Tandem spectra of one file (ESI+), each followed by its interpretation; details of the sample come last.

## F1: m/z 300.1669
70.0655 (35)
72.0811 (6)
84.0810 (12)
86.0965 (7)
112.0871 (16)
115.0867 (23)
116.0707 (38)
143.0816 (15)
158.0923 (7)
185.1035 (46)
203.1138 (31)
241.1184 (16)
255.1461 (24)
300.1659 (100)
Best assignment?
C12H22N5O4+; most likely C12H21N5O4 as [M+H]+. No structure assigned. Confidence 0.96. RT = 0.4 min.
Peak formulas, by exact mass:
  300.1659 = precursor
  255.1461 = C11H19N4O3+ loss of CH3NO
  241.1184 = C11H17N2O4+ loss of CH5N3
  203.1138 = C7H15N4O3+ loss of C5H7NO
  185.1035 = C7H13N4O2+
  158.0923 = C6H12N3O2+
  143.0816 = C6H11N2O2+
  116.0707 = C5H10NO2+
  115.0867 = C5H11N2O+
  112.0871 = C5H10N3+
  86.0965 = C5H12N+
  84.0810 = C5H10N+
  72.0811 = C4H10N+
  70.0655 = C4H8N+
Candidates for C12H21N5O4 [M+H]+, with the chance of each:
  N=C(N)NCCCC(NC=O)C(=O)N1CCCC1C(=O)O (in silico): 0.15
  other: 0.85

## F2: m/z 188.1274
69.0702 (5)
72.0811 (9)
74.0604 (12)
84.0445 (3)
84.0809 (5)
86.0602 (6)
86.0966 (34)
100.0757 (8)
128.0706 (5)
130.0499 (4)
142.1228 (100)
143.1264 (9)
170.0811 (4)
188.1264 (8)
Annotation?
C9H18NO3+; most likely C9H17NO3 as [M+H]+. No structure assigned. Class: Carboxylic acids and derivatives. Confidence 0.96. RT = 0.4 min.
Peak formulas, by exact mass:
  188.1264 = precursor
  142.1228 = C8H16NO+ loss of CH2O2
  128.0706 = C6H10NO2+ loss of C3H8O
  100.0757 = C5H10NO+ loss of C4H8O2
  86.0966 = C5H12N+
  86.0602 = C4H8NO+
  84.0809 = C5H10N+
  74.0604 = C3H8NO+
  72.0811 = C4H10N+
  69.0702 = C5H9+
Candidates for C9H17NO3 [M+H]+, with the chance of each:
  4-methyl-2-(propanoylamino)pentanoic acid, CCC(=O)NC(CC(C)C)C(=O)O: 0.05
  4-methyl-2-(2-oxopropylamino)pentanoic acid, CC(=O)CNC(CC(C)C)C(=O)O: 0.05
  3-methyl-2-(propanoylamino)pentanoic acid, CCC(=O)NC(C(=O)O)C(C)CC (in silico): 0.04
  other: 0.86

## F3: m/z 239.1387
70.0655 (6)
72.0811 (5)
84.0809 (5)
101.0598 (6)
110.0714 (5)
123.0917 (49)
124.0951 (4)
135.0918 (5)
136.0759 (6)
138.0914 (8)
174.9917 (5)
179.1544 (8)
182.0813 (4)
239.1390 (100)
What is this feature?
Best ion formula, uncertain: C12H19N2O3+. Confidence 0.78. RT = 0.5 min.
Peak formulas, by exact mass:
  239.1390 = precursor
  182.0813 = C9H12NO3+ loss of C3H7N
  138.0914 = C8H12NO+
  136.0759 = C8H10NO+
  135.0918 = C8H11N2+
  123.0917 = C7H11N2+
  101.0598 = C5H9O2+
  84.0809 = C5H10N+
  72.0811 = C4H10N+
  70.0655 = C4H8N+

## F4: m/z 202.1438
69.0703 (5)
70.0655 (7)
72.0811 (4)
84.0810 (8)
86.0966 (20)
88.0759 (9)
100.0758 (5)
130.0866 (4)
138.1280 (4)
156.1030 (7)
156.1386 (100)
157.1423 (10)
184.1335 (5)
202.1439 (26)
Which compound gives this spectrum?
C10H20NO3+; most likely C10H19NO3 as [M+H]+. No structure assigned. Class: Carboxylic acids and derivatives. Confidence 0.94. RT = 0.5 min.
Peak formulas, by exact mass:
  202.1439 = precursor
  184.1335 = C10H18NO2+ loss of H2O
  156.1386 = C9H18NO+ loss of CH2O2
  156.1030 = C8H14NO2+ loss of C2H6O
  138.1280 = C9H16N+ loss of CH2O2 + H2O
  100.0758 = C5H10NO+
  88.0759 = C4H10NO+
  86.0966 = C5H12N+
  84.0810 = C5H10N+
  72.0811 = C4H10N+
  70.0655 = C4H8N+
  69.0703 = C5H9+
Candidates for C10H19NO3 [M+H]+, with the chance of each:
  CC(=O)C(C)NC(CC(C)C)C(=O)O (in silico): 0.08
  CCC(C)C(NC(C)C(C)=O)C(=O)O (in silico): 0.07
  other: 0.85

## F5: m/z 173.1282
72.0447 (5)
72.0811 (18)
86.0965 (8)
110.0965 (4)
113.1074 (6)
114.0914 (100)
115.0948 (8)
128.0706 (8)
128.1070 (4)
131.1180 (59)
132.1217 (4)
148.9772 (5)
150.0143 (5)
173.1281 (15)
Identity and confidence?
Tentative: N-(4-acetamidobutyl)acetamide (C8H16N2O2, [M+H]+), CC(=O)NCCCCNC(C)=O, or a close isomer. RT = 0.5 min.
Peak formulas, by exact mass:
  173.1281 = precursor
  131.1180 = C6H15N2O+ loss of C2H2O
  128.1070 = C7H14NO+ loss of CH3NO
  114.0914 = C6H12NO+ loss of C2H5NO
  113.1074 = C6H13N2+ loss of C2H4O2
  86.0965 = C5H12N+ loss of C3H5NO2
  72.0811 = C4H10N+
  72.0447 = C3H6NO+

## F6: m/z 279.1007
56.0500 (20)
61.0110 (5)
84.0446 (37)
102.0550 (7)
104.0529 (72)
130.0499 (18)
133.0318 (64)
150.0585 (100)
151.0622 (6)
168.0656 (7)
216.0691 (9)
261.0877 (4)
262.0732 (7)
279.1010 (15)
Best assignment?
[M+H]+, C10H18N2O5S, CSCCC(NC(=O)CCC(N)C(=O)O)C(=O)O, gamma-Glutamylmethionine [level 2] No standard was run, so an isomer is possible. Compound class: Organic acids and derivatives / Carboxylic acids and derivatives. RT = 0.5 min.
Peak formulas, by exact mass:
  279.1010 = precursor
  262.0732 = C10H16NO5S+ loss of NH3
  216.0691 = C9H14NO3S+ loss of CH5NO2
  168.0656 = C8H10NO3+
  150.0585 = C5H12NO2S+ from *NC(CCSC)C(=O)O
  133.0318 = C5H9O2S+ from *C(CCSC)C(=O)O
  130.0499 = C5H8NO3+ from *C(=O)CCC(N)C(=O)O
  104.0529 = C4H10NS+
  102.0550 = C4H8NO2+ from *CCC(N)C(=O)O
  84.0446 = C4H6NO+
  61.0110 = C2H5S+
  56.0500 = C3H6N+

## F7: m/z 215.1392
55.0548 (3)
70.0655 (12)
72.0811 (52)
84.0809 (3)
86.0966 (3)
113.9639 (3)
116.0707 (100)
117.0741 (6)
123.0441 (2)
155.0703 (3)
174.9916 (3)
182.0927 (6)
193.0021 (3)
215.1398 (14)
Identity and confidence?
[M+H]+ of Valylproline (C10H18N2O3); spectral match. CC(C)C(N)C(=O)N1CCCC1C(=O)O Isomers are not excluded. RT = 0.5 min.
Peak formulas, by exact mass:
  215.1398 = precursor
  116.0707 = C5H10NO2+ from *N1CCCC1C(=O)O
  86.0966 = C5H12N+
  84.0809 = C5H10N+
  72.0811 = C4H10N+ valine immonium
  70.0655 = C4H8N+ pyrrolinium (proline/pyrrolidine immonium)
  55.0548 = C4H7+

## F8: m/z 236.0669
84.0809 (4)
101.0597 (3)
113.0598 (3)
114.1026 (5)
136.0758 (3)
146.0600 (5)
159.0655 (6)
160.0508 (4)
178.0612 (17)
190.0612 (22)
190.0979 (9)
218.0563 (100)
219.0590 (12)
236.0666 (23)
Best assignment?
C10H10N3O4+; most likely C10H9N3O4 as [M+H]+. No structure assigned. Confidence 0.92. RT = 0.5 min.
Peak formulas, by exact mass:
  236.0666 = precursor
  218.0563 = C10H8N3O3+ loss of H2O
  190.0612 = C9H8N3O2+ loss of CH2O2
  178.0612 = C8H8N3O2+ loss of C2H2O2
  146.0600 = C9H8NO+ loss of CH2N2O3

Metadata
Source: Rattus norvegicus
Instrument: Q Exactive
Preparation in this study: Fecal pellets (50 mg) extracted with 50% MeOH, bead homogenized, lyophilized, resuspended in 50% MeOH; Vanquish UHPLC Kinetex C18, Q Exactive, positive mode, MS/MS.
Material: feces
Project: ONR RatStudy
Tags: Sleep Deprivation
Repository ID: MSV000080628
